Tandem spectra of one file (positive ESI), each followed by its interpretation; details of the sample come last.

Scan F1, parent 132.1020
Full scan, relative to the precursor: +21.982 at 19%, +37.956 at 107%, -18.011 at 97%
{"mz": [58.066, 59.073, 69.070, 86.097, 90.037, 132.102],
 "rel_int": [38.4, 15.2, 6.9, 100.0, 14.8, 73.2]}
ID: The ion is C6H14NO2+. May be an in-source fragment. (p = 1.00). Elutes at 61 s. Energy setting: 57.
Annotated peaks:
58.066 = C3H8N+ (loss of C3H6O2)
69.070 = C5H9+ (loss of CH5NO2)
86.097 = C5H12N+ (loss of CH2O2)
132.102 = C6H14NO2+ (precursor)

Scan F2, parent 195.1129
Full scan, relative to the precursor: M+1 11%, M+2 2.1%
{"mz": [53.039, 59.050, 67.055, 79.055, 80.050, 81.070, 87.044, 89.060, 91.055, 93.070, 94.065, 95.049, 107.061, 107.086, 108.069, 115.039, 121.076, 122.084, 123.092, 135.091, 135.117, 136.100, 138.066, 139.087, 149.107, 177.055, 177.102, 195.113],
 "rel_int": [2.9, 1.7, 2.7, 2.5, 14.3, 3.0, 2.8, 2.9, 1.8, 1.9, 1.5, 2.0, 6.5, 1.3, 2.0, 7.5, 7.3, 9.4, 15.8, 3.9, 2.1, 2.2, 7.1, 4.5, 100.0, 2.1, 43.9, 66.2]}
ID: The ion is C10H15N2O2+. (p = 0.97). Elutes at 31 s. Energy setting: 57.
Annotated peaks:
80.050 = C5H6N+
107.061 = C6H7N2+ (loss of C4H8O2)
121.076 = C7H9N2+ (loss of C3H6O2)
123.092 = C7H11N2+ (loss of C3H4O2)
139.087 = C7H11N2O+ (loss of C3H4O)
149.107 = C9H13N2+ (loss of CH2O2)
177.102 = C10H13N2O+ (loss of H2O)
195.113 = C10H15N2O2+ (precursor)

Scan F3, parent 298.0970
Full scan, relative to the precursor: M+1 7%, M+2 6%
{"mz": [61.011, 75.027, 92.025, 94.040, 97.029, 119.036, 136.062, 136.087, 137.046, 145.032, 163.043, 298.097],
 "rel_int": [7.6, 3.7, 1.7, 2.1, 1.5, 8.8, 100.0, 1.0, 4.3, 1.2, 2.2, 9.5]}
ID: [M+H]+, C11H15N5O3S, c12ncn(C3OC(CSC)C(O)C3O)c1ncnc2N, 5'-methylthioadenosine [level 2] No standard was run, so an isomer is possible. Elutes at 50 s. Energy setting: 57.
Annotated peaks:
61.011 = C2H5S+
75.027 = C3H7S+
94.040 = C4H4N3+
97.029 = C5H5O2+
119.036 = C5H3N4+
136.062 = C5H6N5+ protonated adenine
136.087 = C7H10N3+
137.046 = C5H5N4O+
298.097 = C11H16N5O3S+ (precursor)

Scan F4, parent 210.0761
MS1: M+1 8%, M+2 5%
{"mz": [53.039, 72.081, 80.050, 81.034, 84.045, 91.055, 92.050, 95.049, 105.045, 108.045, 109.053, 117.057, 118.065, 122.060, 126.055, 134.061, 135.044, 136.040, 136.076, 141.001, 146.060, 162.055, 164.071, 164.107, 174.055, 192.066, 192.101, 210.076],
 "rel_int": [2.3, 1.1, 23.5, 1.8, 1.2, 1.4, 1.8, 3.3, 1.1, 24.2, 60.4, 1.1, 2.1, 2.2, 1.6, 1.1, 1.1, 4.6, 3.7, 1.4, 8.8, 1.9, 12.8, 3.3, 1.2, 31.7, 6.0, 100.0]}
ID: The ion is C10H12NO4+. (p = 1.00). Elutes at 51 s. Energy setting: 57.
Annotated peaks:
80.050 = C5H6N+
95.049 = C6H7O+
108.045 = C6H6NO+
109.053 = C6H7NO+•
136.040 = C7H6NO2+ (loss of C3H6O2)
136.076 = C8H10NO+ (loss of C2H2O3)
146.060 = C9H8NO+ (loss of CH2O2 + H2O)
164.071 = C9H10NO2+ (loss of CH2O2)
192.066 = C10H10NO3+ (loss of H2O)
210.076 = C10H12NO4+ (precursor)

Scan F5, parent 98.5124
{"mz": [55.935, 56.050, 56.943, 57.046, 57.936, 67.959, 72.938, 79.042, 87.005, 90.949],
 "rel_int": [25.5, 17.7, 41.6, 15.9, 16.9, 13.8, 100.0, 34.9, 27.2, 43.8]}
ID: No confident match or formula. Elutes at 54 s. Energy setting: 57.

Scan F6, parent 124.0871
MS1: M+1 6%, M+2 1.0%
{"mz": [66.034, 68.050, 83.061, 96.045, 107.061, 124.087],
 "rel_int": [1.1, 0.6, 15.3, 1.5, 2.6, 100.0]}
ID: The ion is C6H10N3+. (p = 0.99). Elutes at 54 s. Energy setting: 57.
Annotated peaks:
66.034 = C4H4N+ (loss of C2H6N2)
68.050 = C4H6N+ (loss of C2H4N2)
83.061 = C4H7N2+ (loss of C2H3N)
107.061 = C6H7N2+ (loss of NH3)
124.087 = C6H10N3+ (precursor)

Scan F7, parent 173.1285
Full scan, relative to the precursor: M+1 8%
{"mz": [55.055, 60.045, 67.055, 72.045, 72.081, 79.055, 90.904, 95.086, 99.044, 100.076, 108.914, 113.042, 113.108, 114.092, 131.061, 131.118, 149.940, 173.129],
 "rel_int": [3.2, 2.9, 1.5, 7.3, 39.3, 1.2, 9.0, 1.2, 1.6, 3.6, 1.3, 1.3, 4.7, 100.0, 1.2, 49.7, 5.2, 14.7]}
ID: C8H16N2O2, seen as [M+H]+. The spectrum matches N-(4-acetamidobutyl)acetamide, CC(=O)NCCCCNC(C)=O (MSI level 2). Elutes at 42 s. Energy setting: 57.
Annotated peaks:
72.045 = C3H6NO+
72.081 = C4H10N+
113.108 = C6H13N2+ (loss of C2H4O2)
114.092 = C6H12NO+ (piece *CCCCNC(C)=O)
131.118 = C6H15N2O+ (loss of C2H2O)
173.129 = C8H17N2O2+ (precursor)

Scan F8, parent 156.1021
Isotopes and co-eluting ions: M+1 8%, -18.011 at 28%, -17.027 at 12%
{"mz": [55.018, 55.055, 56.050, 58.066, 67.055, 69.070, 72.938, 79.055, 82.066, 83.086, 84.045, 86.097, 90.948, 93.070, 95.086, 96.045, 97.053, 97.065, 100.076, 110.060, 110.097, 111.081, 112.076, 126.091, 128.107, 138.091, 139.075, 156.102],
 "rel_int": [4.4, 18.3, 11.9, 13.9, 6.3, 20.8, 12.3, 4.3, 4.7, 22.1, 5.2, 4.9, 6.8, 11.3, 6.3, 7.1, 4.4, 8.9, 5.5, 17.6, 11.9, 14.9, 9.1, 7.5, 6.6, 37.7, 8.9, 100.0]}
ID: Likely formula C8H13NO2 ([M+H]+, ion C8H14NO2+). (p = 0.71). Elutes at 33 s. Energy setting: 57.
Annotated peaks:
55.018 = C3H3O+
55.055 = C4H7+
56.050 = C3H6N+
58.066 = C3H8N+ (loss of C5H6O2)
67.055 = C5H7+ (loss of C3H7NO2)
69.070 = C5H9+ (loss of C3H5NO2)
79.055 = C6H7+ (loss of C2H7NO2)
82.066 = C5H8N+ (loss of C3H6O2)
83.086 = C6H11+ (loss of C2H3NO2)
84.045 = C4H6NO+ (loss of C4H8O)
86.097 = C5H12N+ (loss of C3H2O2)
93.070 = C7H9+ (loss of CH5NO2)
95.086 = C7H11+ (loss of CH3NO2)
96.045 = C5H6NO+ (loss of C3H8O)
97.065 = C6H9O+ (loss of C2H5NO)
100.076 = C5H10NO+ (loss of C3H4O)
110.060 = C6H8NO+ (loss of C2H6O)
110.097 = C7H12N+ (loss of CH2O2)
111.081 = C7H11O+ (loss of CH3NO)
112.076 = C6H10NO+ (loss of C2H4O)
126.091 = C7H12NO+ (loss of CH2O)
128.107 = C7H14NO+ (loss of CO)
138.091 = C8H12NO+ (loss of H2O)
139.075 = C8H11O2+ (loss of NH3)
156.102 = C8H14NO2+ (precursor)

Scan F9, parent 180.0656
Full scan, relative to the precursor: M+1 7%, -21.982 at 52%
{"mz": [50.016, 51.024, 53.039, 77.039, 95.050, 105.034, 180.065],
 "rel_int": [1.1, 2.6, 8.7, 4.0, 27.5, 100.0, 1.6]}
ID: The ion is C9H10NO3+. (p = 1.00). Elutes at 47 s. Energy setting: 57.
Annotated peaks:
53.039 = C4H5+
77.039 = C6H5+
95.050 = C6H7O+ (loss of C3H3NO2)
105.034 = C7H5O+ (loss of C2H5NO2)
180.065 = C9H10NO3+ (precursor)

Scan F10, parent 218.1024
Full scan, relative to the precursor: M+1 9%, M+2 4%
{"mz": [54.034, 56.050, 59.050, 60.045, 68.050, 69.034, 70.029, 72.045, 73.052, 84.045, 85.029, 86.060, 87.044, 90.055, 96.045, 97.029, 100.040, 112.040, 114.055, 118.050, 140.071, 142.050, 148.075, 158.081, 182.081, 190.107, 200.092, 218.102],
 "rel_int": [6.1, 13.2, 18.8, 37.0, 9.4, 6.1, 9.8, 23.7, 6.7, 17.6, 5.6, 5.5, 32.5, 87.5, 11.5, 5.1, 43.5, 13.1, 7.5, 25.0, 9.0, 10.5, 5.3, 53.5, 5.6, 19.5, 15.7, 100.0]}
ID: The ion is C9H16NO5+. (p = 0.98). Elutes at 49 s. Energy setting: 57.
Annotated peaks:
54.034 = C3H4N+
56.050 = C3H6N+
59.050 = C3H7O+
60.045 = C2H6NO+
68.050 = C4H6N+
69.034 = C4H5O+
70.029 = C3H4NO+
72.045 = C3H6NO+
84.045 = C4H6NO+
85.029 = C4H5O2+
86.060 = C4H8NO+
87.044 = C4H7O2+
90.055 = C3H8NO2+
96.045 = C5H6NO+
97.029 = C5H5O2+
100.040 = C4H6NO2+
112.040 = C5H6NO2+
114.055 = C5H8NO2+
118.050 = C4H8NO3+
140.071 = C7H10NO2+ (loss of C2H6O3)
142.050 = C6H8NO3+ (loss of C3H8O2)
158.081 = C7H12NO3+ (loss of C2H4O2)
200.092 = C9H14NO4+ (loss of H2O)
218.102 = C9H16NO5+ (precursor)

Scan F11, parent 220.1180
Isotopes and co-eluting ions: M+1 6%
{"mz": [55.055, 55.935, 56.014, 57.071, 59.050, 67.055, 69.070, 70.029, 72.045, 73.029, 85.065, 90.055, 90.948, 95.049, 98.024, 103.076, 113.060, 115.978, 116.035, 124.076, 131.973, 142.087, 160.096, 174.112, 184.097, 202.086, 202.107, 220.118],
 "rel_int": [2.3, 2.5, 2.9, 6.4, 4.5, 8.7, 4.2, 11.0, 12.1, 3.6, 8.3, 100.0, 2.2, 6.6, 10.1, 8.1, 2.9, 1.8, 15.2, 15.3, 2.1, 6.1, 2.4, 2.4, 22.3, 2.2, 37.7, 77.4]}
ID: [M+H]+ of pantothenic acid (C9H17NO5); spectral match. CC(C)(CO)C(O)C(=O)NCCC(=O)O No standard was run, so an isomer is possible. Elutes at 58 s. Energy setting: 57.
Annotated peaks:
57.071 = C4H9+
59.050 = C3H7O+
67.055 = C5H7+
69.070 = C5H9+
70.029 = C3H4NO+
72.045 = C3H6NO+
73.029 = C3H5O2+
85.065 = C5H9O+
90.055 = C3H8NO2+
95.049 = C6H7O+
98.024 = C4H4NO2+
103.076 = C5H11O2+ (piece *C(O)C(C)(C)CO)
113.060 = C6H9O2+
116.035 = C4H6NO3+ (piece *C(=O)NCCC(=O)O)
124.076 = C7H10NO+ (loss of C2H8O4)
142.087 = C7H12NO2+ (loss of C2H6O3)
160.096 = C7H14NO3+ (piece *CNC(=O)C(O)C(C)(C)CO)
174.112 = C8H16NO3+ (loss of CH2O2)
184.097 = C9H14NO3+ (loss of 2 H2O)
202.107 = C9H16NO4+ (loss of H2O)
220.118 = C9H18NO5+ (precursor)

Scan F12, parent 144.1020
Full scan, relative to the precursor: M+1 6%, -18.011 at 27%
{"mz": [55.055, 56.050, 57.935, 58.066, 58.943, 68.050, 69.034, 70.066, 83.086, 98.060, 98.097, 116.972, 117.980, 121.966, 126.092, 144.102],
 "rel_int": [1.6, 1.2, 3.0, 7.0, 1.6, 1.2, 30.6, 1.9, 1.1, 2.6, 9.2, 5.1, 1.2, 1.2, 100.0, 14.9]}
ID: The ion is C7H14NO2+. (p = 1.00). Elutes at 32 s. Energy setting: 57.
Annotated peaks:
58.066 = C3H8N+ (loss of C4H6O2)
69.034 = C4H5O+ (loss of C3H9NO)
98.097 = C6H12N+ (loss of CH2O2)
126.092 = C7H12NO+ (loss of H2O)
144.102 = C7H14NO2+ (precursor)

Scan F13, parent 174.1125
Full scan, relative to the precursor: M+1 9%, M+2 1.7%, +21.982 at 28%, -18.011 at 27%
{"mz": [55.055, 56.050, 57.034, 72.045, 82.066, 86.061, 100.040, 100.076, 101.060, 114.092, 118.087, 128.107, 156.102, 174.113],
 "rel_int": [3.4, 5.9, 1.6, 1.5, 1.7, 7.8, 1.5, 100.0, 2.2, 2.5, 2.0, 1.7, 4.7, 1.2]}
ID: Likely formula C8H15NO3 ([M+H]+, ion C8H16NO3+). (p = 0.95). Elutes at 32 s. Energy setting: 57.
Annotated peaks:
56.050 = C3H6N+
86.061 = C4H8NO+ (loss of C4H8O2)
100.076 = C5H10NO+ (loss of C3H6O2)
156.102 = C8H14NO2+ (loss of H2O)
174.113 = C8H16NO3+ (precursor)

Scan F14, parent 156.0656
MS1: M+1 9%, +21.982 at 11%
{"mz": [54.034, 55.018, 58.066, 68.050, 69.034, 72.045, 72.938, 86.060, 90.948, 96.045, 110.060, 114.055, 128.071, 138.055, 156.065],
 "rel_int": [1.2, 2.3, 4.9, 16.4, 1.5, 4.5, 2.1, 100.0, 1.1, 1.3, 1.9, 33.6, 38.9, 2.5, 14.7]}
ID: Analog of Oxaceprol (CC(=O)N1CC(O)CC1C(=O)O); mass difference -18.0106, -H2O. Ion formula C7H10NO3+. Most simply water lost: an anhydro form, or an in-source dehydration ion of the same compound, position undetermined. The scaffold is a hypothesis. Elutes at 45 s. Energy setting: 57.
Annotated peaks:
58.066 = C3H8N+ (loss of C4H2O3)
68.050 = C4H6N+ (loss of C3H4O3)
86.060 = C4H8NO+ (loss of C3H2O2)
96.045 = C5H6NO+ (loss of C2H4O2)
110.060 = C6H8NO+ (loss of CH2O2)
114.055 = C5H8NO2+ (loss of C2H2O)
128.071 = C6H10NO2+ (loss of CO)
138.055 = C7H8NO2+ (loss of H2O)
156.065 = C7H10NO3+ (precursor)

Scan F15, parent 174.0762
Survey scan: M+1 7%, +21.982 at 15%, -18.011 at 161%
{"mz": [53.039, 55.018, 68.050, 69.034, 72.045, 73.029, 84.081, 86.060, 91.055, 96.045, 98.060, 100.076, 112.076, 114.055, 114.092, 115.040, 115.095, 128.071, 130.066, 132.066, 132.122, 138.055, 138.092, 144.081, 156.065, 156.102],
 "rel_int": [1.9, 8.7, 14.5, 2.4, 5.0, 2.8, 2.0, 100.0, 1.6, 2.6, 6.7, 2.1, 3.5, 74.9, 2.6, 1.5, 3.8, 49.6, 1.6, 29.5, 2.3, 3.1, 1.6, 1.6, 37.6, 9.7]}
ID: Likely formula C7H11NO4 ([M+H]+, ion C7H12NO4+). (p = 0.95). Elutes at 45 s. Energy setting: 57.
Annotated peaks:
55.018 = C3H3O+
68.050 = C4H6N+
72.045 = C3H6NO+
86.060 = C4H8NO+ (loss of C3H4O3)
98.060 = C5H8NO+ (loss of C2H4O3)
114.055 = C5H8NO2+ (loss of C2H4O2)
128.071 = C6H10NO2+ (loss of CH2O2)
132.066 = C5H10NO3+ (loss of C2H2O)
156.065 = C7H10NO3+ (loss of H2O)

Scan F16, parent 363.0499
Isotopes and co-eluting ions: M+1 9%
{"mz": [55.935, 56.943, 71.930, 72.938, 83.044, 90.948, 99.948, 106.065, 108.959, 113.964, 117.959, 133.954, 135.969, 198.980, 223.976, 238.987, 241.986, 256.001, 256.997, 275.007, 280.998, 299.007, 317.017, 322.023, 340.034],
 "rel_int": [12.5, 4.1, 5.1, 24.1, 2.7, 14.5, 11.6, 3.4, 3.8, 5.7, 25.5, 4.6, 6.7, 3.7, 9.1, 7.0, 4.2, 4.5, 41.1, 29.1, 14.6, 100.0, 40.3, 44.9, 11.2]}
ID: Unknown. Elutes at 46 s. Energy setting: 57.

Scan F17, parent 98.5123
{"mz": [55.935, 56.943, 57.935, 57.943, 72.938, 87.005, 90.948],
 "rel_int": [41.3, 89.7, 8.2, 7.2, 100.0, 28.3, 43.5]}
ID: Unassigned. Elutes at 35 s. Energy setting: 57.

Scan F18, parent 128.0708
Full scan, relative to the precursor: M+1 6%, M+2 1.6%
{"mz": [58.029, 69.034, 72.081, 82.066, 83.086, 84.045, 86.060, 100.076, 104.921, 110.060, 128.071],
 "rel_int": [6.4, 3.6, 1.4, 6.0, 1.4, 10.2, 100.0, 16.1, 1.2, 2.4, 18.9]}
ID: The ion is C6H10NO2+. Another ion of the same compound would help confirm this. (p = 0.98) May be an in-source fragment of F14. Elutes at 43 s. Energy setting: 57.
Annotated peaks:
58.029 = C2H4NO+ (loss of C4H6O)
82.066 = C5H8N+ (loss of CH2O2)
84.045 = C4H6NO+ (loss of C2H4O)
86.060 = C4H8NO+ (loss of C2H2O)
100.076 = C5H10NO+ (loss of CO)
128.071 = C6H10NO2+ (precursor)

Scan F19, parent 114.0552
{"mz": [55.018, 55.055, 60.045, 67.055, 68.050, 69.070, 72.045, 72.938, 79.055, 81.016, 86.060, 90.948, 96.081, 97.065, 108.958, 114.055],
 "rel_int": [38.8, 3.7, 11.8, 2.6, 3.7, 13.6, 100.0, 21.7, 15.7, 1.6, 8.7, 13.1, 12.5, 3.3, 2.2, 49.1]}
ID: The ion is C5H8NO2+. (p = 1.00). Elutes at 51 s. Energy setting: 57.
Candidates, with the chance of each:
N-formyl-N-methylprop-2-enamide, C=CC(=O)N(C)C=O as [M+H]+ (0.06)
N-Acetyl-beta-alanine, CC(=O)NCCC(=O)O as [M+H-H2O]+ (0.05)
N-ethenyl-N-formylacetamide, C=CN(C=O)C(C)=O as [M+H]+ (0.03)
Glutarimide, O=C1CCCC(=O)N1 as [M+H]+ (0.03)
not listed (0.83)
Annotated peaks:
55.018 = C3H3O+ (loss of C2H5NO)
60.045 = C2H6NO+ (loss of C3H2O)
72.045 = C3H6NO+ (loss of C2H2O)
86.060 = C4H8NO+ (loss of CO)
114.055 = C5H8NO2+ (precursor)

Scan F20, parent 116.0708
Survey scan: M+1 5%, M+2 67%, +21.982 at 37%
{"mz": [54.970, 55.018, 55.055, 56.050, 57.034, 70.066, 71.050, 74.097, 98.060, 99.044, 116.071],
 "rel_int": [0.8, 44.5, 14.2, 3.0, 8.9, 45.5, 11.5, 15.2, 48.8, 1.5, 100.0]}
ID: Likely formula C5H9NO2 ([M+H]+, ion C5H10NO2+). (p = 0.97). Elutes at 48 s. Energy setting: 57.
Candidates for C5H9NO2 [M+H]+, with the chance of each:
Proline, O=C(O)C1CCCN1 (0.40)
4-aminopent-4-enoic acid, C=C(N)CCC(=O)O (0.06)
3-hydroxypiperidin-2-one, O=C1NCCCC1O (0.04)
not listed (0.50)
Annotated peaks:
55.018 = C3H3O+ (loss of C2H7NO)
55.055 = C4H7+ (loss of CH3NO2)
56.050 = C3H6N+ (loss of C2H4O2)
57.034 = C3H5O+ (loss of C2H5NO)
70.066 = C4H8N+ (loss of CH2O2)
71.050 = C4H7O+ (loss of CH3NO)
98.060 = C5H8NO+ (loss of H2O)
116.071 = C5H10NO2+ (precursor)

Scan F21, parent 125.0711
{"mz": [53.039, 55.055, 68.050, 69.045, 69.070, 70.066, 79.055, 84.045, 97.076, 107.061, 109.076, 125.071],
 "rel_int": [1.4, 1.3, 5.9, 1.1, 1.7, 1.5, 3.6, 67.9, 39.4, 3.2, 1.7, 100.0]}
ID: The ion is C6H9N2O+. (p = 1.00). Elutes at 41 s. Energy setting: 57.
Annotated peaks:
68.050 = C4H6N+ (loss of C2H3NO)
84.045 = C4H6NO+ (loss of C2H3N)
97.076 = C5H9N2+ (loss of CO)
107.061 = C6H7N2+ (loss of H2O)
125.071 = C6H9N2O+ (precursor)

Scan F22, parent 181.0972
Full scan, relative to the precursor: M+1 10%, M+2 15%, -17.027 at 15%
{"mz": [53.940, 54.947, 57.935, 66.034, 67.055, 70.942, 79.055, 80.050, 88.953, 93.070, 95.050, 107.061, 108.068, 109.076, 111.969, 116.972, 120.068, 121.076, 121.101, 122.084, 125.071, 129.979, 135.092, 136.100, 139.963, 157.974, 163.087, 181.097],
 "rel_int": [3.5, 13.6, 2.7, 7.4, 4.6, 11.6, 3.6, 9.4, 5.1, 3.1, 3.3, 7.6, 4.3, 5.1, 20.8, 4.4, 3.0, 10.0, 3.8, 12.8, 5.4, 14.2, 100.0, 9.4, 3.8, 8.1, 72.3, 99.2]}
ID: The ion is C9H13N2O2+. (p = 0.99). Elutes at 31 s. Energy setting: 57.
Annotated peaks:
66.034 = C4H4N+
67.055 = C5H7+
80.050 = C5H6N+
107.061 = C6H7N2+ (loss of C3H6O2)
109.076 = C6H9N2+ (loss of C3H4O2)
121.076 = C7H9N2+ (loss of C2H4O2)
122.084 = C7H10N2+•
125.071 = C6H9N2O+ (loss of C3H4O)
135.092 = C8H11N2+ (loss of CH2O2)
163.087 = C9H11N2O+ (loss of H2O)
181.097 = C9H13N2O2+ (precursor)

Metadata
Mass spectrometer: Thermo Q Exactive HF hybrid Orbitrap
Sample: medium: Brain Heart Infusion; run type: medium control; material: bacterial growth medium; chromatography: HILIC; ACQUITY UPLC BEH Amide (150 x 2.1mm,1.7um)
Project: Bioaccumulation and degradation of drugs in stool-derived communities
